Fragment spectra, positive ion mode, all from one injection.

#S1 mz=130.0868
strong (>30%): 84.0452 [C4H6NO+] 84.0816 [C5H10N+] 130.0867 [C6H12NO2+ (precursor)]
medium (5-30%): 57.0345 [C3H5O+] 57.0709 [C4H9+] 67.0552 [C5H7+] 69.0708 [C5H9+] 70.0660 [C4H8N+] 70.0741 70.9427 71.0501 [C4H7O+] 71.9302 85.0290 [C4H5O2+] 85.0655 [C5H9O+] 89.0606 [C4H9O2+] 89.9406 107.9510 111.9689 113.0602 [C6H9O2+]
weak (<5%): 55.0553 [C4H7+] 59.0501 [C3H7O+] 72.9380
Annotation: Composition C6H12NO2+; not identified further. RT 0.9 min.

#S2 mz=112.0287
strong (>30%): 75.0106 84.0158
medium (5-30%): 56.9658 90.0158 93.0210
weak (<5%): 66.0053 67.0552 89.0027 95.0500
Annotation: No annotation. RT 0.9 min.

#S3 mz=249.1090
strong (>30%): 74.0609 [C3H8NO+] 102.0556 [C4H8NO2+] 120.0660 [C4H10NO3+]
medium (5-30%): 56.0505 [C3H6N+] 84.0452 [C4H6NO+] 93.0707 [C7H9+] 130.0504 [C5H8NO3+] 137.0602 [C8H9O2+] 161.0966 185.0930 [C8H13N2O3+] 186.0768 [C8H12NO4+] 231.0981 [C9H15N2O5+] 232.0821 [C9H14NO6+]
weak (<5%): 118.0784 140.0711 [C7H10NO2+] 249.1093 [C9H17N2O6+ (precursor)]
Annotation: Ion C9H17N2O6+, likely [M+H]+ of C9H16N2O6; structure open. Likely class: Carboxylic acids and derivatives. RT 0.8 min.
Structure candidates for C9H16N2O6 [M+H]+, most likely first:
gamma-glutamylthreonine, CC(O)C(NC(=O)CCC(N)C(=O)O)C(=O)O, p=43%
none of these, p=57%

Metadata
Organism: Mus musculus
MS platform: Q-Exactive
Study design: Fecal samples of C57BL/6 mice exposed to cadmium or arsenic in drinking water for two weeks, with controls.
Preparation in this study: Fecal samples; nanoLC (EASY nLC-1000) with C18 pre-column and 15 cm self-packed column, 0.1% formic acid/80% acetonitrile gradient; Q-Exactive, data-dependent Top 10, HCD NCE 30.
Method: nanoLC Q-Exactive positive DDA
Material: feces
Time: 2 weeks exposure
Medium: drinking water
Strain: C57BL/6
Study: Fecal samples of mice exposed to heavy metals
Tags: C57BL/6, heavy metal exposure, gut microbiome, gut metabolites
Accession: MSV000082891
